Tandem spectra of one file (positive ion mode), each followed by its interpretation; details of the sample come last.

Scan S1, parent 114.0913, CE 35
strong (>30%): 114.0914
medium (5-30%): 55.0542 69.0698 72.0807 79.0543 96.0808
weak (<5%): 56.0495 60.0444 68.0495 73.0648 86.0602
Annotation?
The ion is C6H12NO+. (p = 1.00). Observed at 800 s.
Peaks: 55.0542: C4H7+; 56.0495: C3H6N+; 60.0444: C2H6NO+; 68.0495: C4H6N+; 69.0698: C5H9+; 72.0807: C4H10N+; 73.0648: C4H9O+; 79.0543: C6H7+; 86.0602: C4H8NO+; 96.0808: C6H10N+; 114.0914: C6H12NO+ precursor

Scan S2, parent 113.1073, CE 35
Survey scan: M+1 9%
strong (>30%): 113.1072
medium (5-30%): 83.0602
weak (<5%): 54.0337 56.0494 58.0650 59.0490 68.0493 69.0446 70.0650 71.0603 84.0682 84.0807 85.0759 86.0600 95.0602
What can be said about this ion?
The ion is C6H13N2+. (p = 1.00). Observed at 801 s.
Peaks: 54.0337: C3H4N+; 56.0494: C3H6N+; 58.0650: C3H8N+; 68.0493: C4H6N+; 69.0446: C3H5N2+; 70.0650: C4H8N+; 71.0603: C3H7N2+; 83.0602: C4H7N2+; 84.0807: C5H10N+; 85.0759: C4H9N2+; 113.1072: C6H13N2+ precursor

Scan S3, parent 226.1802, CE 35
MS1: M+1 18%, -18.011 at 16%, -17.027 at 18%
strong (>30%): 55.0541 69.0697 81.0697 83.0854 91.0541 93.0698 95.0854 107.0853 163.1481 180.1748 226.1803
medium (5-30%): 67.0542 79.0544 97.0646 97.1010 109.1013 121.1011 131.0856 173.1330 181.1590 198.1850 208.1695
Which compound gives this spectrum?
The ion is C13H24NO2+. (p = 1.00). Observed at 801 s.
Peaks: 55.0541: C4H7+; 67.0542: C5H7+; 69.0697: C5H9+; 79.0544: C6H7+; 81.0697: C6H9+; 83.0854: C6H11+; 91.0541: C7H7+; 93.0698: C7H9+; 95.0854: C7H11+; 97.0646: C6H9O+; 97.1010: C7H13+; 107.0853: C8H11+; 109.1013: C8H13+; 121.1011: C9H13+; 131.0856: C10H11+; 163.1481: C12H19+; 173.1330: C13H17+; 180.1748: C12H22N+; 181.1590: C12H21O+; 198.1850: C12H24NO+; 208.1695: C13H22NO+; 226.1803: C13H24NO2+ precursor

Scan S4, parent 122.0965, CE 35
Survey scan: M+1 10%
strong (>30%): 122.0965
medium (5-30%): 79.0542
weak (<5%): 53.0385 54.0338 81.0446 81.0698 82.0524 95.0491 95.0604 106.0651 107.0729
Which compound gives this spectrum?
The ion is C8H12N+. (p = 1.00). Observed at 801 s.
Peaks: 53.0385: C4H5+; 54.0338: C3H4N+; 79.0542: C6H7+; 81.0698: C6H9+; 106.0651: C7H8N+; 107.0729: C7H9N+•; 122.0965: C8H12N+ precursor

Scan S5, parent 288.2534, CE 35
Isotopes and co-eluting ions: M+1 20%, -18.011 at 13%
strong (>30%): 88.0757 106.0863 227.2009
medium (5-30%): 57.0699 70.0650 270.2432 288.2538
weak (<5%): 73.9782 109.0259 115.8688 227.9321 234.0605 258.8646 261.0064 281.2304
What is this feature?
C16H33NO3, seen as [M+H]+. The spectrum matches Lauryl diethanolamide, CCCCCCCCCCCC(=O)N(CCO)CCO (MSI level 2). Branching and double-bond position are not determined by this spectrum. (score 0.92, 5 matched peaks). Observed at 801 s.
Peaks: 70.0650: C4H8N+; 88.0757: C4H10NO+; 106.0863: C4H12NO2+; 227.2009: C14H27O2+; 270.2432: C16H32NO2+; 288.2538: C16H34NO3+ precursor

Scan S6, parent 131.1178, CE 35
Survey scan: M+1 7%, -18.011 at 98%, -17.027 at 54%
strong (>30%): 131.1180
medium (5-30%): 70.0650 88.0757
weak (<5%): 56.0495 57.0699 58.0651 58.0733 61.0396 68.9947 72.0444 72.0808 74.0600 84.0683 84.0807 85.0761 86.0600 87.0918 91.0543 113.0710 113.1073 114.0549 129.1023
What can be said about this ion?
Formula C6H14N2O, ion [M+H]+. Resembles 1-Piperazineethanol (OCCN1CCNCC1) but not peak for peak; possibly an isomer. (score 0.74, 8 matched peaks). Observed at 802 s.
Peaks: 56.0495: C3H6N+; 58.0651: C3H8N+; 70.0650: C4H8N+; 84.0807: C5H10N+; 88.0757: C4H10NO+; 113.1073: C6H13N2+; 131.1180: C6H15N2O+ precursor

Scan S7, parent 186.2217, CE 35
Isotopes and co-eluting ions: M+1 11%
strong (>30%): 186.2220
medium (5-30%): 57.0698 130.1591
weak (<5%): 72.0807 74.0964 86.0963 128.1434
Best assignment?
Neutral formula C12H27N ([M+H]+); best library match Tributylamine, SMILES CCCCN(CCCC)CCCC. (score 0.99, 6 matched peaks). Observed at 803 s.
Peaks: 57.0698: C4H9+ (*CCCC); 72.0807: C4H10N+; 74.0964: C4H12N+; 86.0963: C5H12N+; 128.1434: C8H18N+ (*N(CCCC)CCCC); 130.1591: C8H20N+ (*N(CCCC)CCCC); 186.2220: C12H28N+ precursor

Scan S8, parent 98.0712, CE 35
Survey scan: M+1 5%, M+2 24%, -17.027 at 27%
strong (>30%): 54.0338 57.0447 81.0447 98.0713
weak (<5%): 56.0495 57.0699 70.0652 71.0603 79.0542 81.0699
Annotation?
The ion is C4H8N3+. (p = 1.00). Observed at 803 s.
Peaks: 54.0338: C3H4N+; 56.0495: C3H6N+; 57.0447: C2H5N2+; 81.0447: C4H5N2+; 98.0713: C4H8N3+ precursor

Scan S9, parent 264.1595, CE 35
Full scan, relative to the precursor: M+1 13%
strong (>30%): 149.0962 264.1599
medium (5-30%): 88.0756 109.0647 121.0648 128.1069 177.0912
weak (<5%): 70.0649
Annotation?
The ion is C15H22NO3+. Class: Organooxygen compounds. (p = 1.00). Observed at 803 s.
Peaks: 88.0756: C4H10NO+; 109.0647: C7H9O+; 121.0648: C8H9O+; 128.1069: C7H14NO+; 149.0962: C10H13O+; 177.0912: C11H13O2+; 264.1599: C15H22NO3+ precursor

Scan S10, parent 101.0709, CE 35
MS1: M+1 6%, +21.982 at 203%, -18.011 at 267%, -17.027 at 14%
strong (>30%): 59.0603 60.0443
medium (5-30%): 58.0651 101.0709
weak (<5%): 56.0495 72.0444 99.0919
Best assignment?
The ion is C4H9N2O+. Class: Carboxylic acids and derivatives. (p = 1.00). Observed at 803 s.
Peaks: 58.0651: C3H8N+; 59.0603: C2H7N2+; 60.0443: C2H6NO+; 101.0709: C4H9N2O+ precursor

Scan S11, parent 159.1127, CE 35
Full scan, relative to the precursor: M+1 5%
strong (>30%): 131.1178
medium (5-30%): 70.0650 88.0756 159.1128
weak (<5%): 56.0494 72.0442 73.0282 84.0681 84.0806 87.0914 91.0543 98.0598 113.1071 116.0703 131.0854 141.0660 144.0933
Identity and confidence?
The ion is C7H15N2O2+. (p = 1.00). Observed at 804 s.
Peaks: 70.0650: C4H8N+; 72.0442: C3H6NO+; 88.0756: C4H10NO+; 98.0598: C5H8NO+; 113.1071: C6H13N2+; 131.1178: C6H15N2O+; 159.1128: C7H15N2O2+ precursor

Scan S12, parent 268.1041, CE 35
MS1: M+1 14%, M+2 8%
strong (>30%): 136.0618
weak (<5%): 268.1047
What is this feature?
Ion formula probably C10H14N5O4+. (p = 0.85). Observed at 804 s.
Peaks: 136.0618: C5H6N5+; 268.1047: C10H14N5O4+ precursor
Possible structures for C10H13N5O4 [M+H]+ (probability): 0.13 2-(hydroxymethyl)-5-(2-imino-1H-purin-9-yl)oxolane-3,4-diol, N=c1nc2c(c[nH]1)ncn2C1OC(CO)C(O)C1O; 0.07 Adenosine, Nc1ncnc2c1ncn2C1OC(CO)C(O)C1O; 0.05 Nc1nncc2c1ncn2C1OC(CO)C(O)C1O; 0.04 2-(6-aminopurin-9-yl)-5-methoxyoxolane-3,4-diol, COC1OC(n2cnc3c(N)ncnc32)C(O)C1O; 0.71 none of these

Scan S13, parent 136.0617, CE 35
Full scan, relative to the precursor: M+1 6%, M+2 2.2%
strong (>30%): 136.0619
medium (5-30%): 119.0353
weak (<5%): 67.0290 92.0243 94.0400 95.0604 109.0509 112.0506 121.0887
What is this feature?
Neutral formula C5H5N5 ([M+H]+); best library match Adenine, SMILES Nc1ncnc2[nH]cnc12. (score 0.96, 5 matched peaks) Possibly an in-source product of S12. Observed at 804 s.
Peaks: 67.0290: C3H3N2+; 92.0243: C4H2N3+; 94.0400: C4H4N3+; 109.0509: C4H5N4+; 119.0353: C5H3N4+; 136.0619: C5H6N5+ precursor

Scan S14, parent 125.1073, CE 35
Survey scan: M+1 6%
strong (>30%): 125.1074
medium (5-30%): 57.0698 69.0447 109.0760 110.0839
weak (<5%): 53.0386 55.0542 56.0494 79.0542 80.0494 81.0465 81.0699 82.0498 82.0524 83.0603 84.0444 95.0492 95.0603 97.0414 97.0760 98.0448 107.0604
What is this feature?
The ion is C7H13N2+. (p = 1.00). Observed at 805 s.
Peaks: 56.0494: C3H6N+; 57.0698: C4H9+; 69.0447: C3H5N2+; 79.0542: C6H7+; 80.0494: C5H6N+; 81.0699: C6H9+; 83.0603: C4H7N2+; 95.0603: C5H7N2+; 97.0760: C5H9N2+; 109.0760: C6H9N2+; 125.1074: C7H13N2+ precursor

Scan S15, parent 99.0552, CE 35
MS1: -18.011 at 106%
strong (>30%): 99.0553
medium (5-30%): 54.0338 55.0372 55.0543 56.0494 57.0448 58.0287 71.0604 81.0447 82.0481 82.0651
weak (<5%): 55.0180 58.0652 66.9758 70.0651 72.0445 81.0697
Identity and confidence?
The ion is C4H7N2O+. (p = 1.00). Observed at 805 s.
Peaks: 54.0338: C3H4N+; 55.0180: C3H3O+; 56.0494: C3H6N+; 57.0448: C2H5N2+; 58.0287: C2H4NO+; 71.0604: C3H7N2+; 72.0445: C3H6NO+; 81.0447: C4H5N2+; 99.0553: C4H7N2O+ precursor

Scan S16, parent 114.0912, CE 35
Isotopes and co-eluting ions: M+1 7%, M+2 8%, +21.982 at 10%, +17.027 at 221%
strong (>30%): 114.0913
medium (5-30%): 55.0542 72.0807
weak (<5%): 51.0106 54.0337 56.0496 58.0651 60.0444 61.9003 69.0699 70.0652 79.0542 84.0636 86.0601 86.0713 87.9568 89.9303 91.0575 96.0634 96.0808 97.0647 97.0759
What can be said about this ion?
The ion is C6H12NO+. (p = 1.00). Observed at 805 s.
Peaks: 54.0337: C3H4N+; 55.0542: C4H7+; 56.0496: C3H6N+; 58.0651: C3H8N+; 60.0444: C2H6NO+; 69.0699: C5H9+; 70.0652: C4H8N+; 72.0807: C4H10N+; 79.0542: C6H7+; 86.0601: C4H8NO+; 96.0808: C6H10N+; 97.0647: C6H9O+; 114.0913: C6H12NO+ precursor

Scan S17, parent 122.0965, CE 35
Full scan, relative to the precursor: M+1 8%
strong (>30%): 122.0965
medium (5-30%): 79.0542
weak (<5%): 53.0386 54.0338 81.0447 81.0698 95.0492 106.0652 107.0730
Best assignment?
The ion is C8H12N+. (p = 1.00). Observed at 805 s.
Peaks: 53.0386: C4H5+; 54.0338: C3H4N+; 79.0542: C6H7+; 81.0698: C6H9+; 106.0652: C7H8N+; 107.0730: C7H9N+•; 122.0965: C8H12N+ precursor

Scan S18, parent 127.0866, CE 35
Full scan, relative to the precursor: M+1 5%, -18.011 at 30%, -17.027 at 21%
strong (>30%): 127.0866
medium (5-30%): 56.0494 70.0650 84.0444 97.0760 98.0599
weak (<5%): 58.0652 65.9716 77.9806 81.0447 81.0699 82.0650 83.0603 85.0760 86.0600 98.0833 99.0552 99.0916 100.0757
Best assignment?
The ion is C6H11N2O+. (p = 1.00). Observed at 806 s.
Peaks: 56.0494: C3H6N+; 58.0652: C3H8N+; 70.0650: C4H8N+; 81.0447: C4H5N2+; 82.0650: C5H8N+; 83.0603: C4H7N2+; 84.0444: C4H6NO+; 85.0760: C4H9N2+; 86.0600: C4H8NO+; 97.0760: C5H9N2+; 98.0599: C5H8NO+; 99.0552: C4H7N2O+; 99.0916: C5H11N2+; 100.0757: C5H10NO+; 127.0866: C6H11N2O+ precursor

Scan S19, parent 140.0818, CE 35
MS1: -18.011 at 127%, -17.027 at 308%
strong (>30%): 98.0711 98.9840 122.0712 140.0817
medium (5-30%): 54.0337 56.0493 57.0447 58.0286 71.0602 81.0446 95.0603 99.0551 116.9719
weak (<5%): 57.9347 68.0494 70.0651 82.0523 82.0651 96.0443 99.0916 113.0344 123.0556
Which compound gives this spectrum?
Likely formula C6H9N3O ([M+H]+, ion C6H10N3O+). Class: Organonitrogen compounds. (p = 0.98). Observed at 806 s.
Peaks: 54.0337: C3H4N+; 56.0493: C3H6N+; 57.0447: C2H5N2+; 58.0286: C2H4NO+; 71.0602: C3H7N2+; 81.0446: C4H5N2+; 95.0603: C5H7N2+; 98.0711: C4H8N3+; 99.0551: C4H7N2O+; 122.0712: C6H8N3+; 140.0817: C6H10N3O+ precursor
Possible structures (probability): 0.05 N-(3-methyl-1H-imidazol-3-ium-5-yl)acetamide, CC(=O)Nc1c[n+](C)c[nH]1 as [M+H]+; 0.05 N-(1-methylpyrazol-4-yl)acetamide, CC(=O)Nc1cnn(C)c1 as [M+H]+; 0.90 none of these

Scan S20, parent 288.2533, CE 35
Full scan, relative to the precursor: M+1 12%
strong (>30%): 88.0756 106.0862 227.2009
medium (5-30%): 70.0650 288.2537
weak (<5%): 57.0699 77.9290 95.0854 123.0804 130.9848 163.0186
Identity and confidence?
C16H33NO3, seen as [M+H]+. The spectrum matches Lauryl diethanolamide, CCCCCCCCCCCC(=O)N(CCO)CCO (MSI level 2). Branching and double-bond position are not determined by this spectrum. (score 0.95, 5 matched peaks). Observed at 806 s.
Peaks: 70.0650: C4H8N+; 88.0756: C4H10NO+; 95.0854: C7H11+; 106.0862: C4H12NO2+; 227.2009: C14H27O2+; 288.2537: C16H34NO3+ precursor

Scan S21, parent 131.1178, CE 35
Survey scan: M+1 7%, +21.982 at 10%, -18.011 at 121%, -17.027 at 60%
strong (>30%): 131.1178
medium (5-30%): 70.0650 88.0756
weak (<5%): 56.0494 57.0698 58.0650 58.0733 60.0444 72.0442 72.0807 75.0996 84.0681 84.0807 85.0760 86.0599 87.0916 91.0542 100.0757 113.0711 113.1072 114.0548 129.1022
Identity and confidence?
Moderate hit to 1-Piperazineethanol, OCCN1CCNCC1; C6H14N2O as [M+H]+. The formula is firmer than the structure. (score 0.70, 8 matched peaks). Observed at 807 s.
Peaks: 56.0494: C3H6N+; 58.0650: C3H8N+; 70.0650: C4H8N+; 84.0807: C5H10N+; 88.0756: C4H10NO+; 113.1072: C6H13N2+; 131.1178: C6H15N2O+ precursor

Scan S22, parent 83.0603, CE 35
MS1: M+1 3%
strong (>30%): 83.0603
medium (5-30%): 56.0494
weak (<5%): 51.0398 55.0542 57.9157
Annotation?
The ion is C4H7N2+. May be an in-source fragment. (p = 0.95). Observed at 807 s.
Peaks: 56.0494: C3H6N+; 83.0603: C4H7N2+ precursor

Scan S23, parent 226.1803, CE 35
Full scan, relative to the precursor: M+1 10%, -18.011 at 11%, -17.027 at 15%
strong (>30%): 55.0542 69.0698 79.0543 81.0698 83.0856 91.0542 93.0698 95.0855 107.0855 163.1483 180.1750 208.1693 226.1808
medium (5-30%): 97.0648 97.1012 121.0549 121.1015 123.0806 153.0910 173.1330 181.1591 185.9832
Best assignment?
The ion is C13H24NO2+. (p = 1.00). Observed at 807 s.
Peaks: 55.0542: C4H7+; 69.0698: C5H9+; 79.0543: C6H7+; 81.0698: C6H9+; 83.0856: C6H11+; 91.0542: C7H7+; 93.0698: C7H9+; 95.0855: C7H11+; 97.0648: C6H9O+; 97.1012: C7H13+; 107.0855: C8H11+; 121.1015: C9H13+; 123.0806: C8H11O+; 153.0910: C9H13O2+; 163.1483: C12H19+; 173.1330: C13H17+; 180.1750: C12H22N+; 181.1591: C12H21O+; 208.1693: C13H22NO+; 226.1808: C13H24NO2+ precursor

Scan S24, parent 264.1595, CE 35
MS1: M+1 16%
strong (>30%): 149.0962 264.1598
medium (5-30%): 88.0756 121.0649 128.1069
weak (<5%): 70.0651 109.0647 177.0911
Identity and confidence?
The ion is C15H22NO3+. Class: Organooxygen compounds. (p = 1.00). Observed at 808 s.
Peaks: 88.0756: C4H10NO+; 121.0649: C8H9O+; 128.1069: C7H14NO+; 149.0962: C10H13O+; 264.1598: C15H22NO3+ precursor

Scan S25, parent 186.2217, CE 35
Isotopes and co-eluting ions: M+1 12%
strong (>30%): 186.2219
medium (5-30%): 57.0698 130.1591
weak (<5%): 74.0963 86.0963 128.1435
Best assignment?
C12H27N, seen as [M+H]+. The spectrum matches Tributylamine, C(C)CCN(CCCC)CCCC (MSI level 2). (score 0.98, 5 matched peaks). Observed at 808 s.
Peaks: 57.0698: C4H9+ (*CCCC); 74.0963: C4H12N+; 86.0963: C5H12N+; 128.1435: C8H18N+ (*N(CCCC)CCCC); 130.1591: C8H20N+ (*N(CCCC)CCCC); 186.2219: C12H28N+ precursor

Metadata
Species: Homo sapiens
Instrument: Thermo Orbitrap Fusion Lumos Tribrid
Clinical group: leukemia
Method: HILIC positive mode
Material: pre-infusion CD19 CAR-T cells
Sample: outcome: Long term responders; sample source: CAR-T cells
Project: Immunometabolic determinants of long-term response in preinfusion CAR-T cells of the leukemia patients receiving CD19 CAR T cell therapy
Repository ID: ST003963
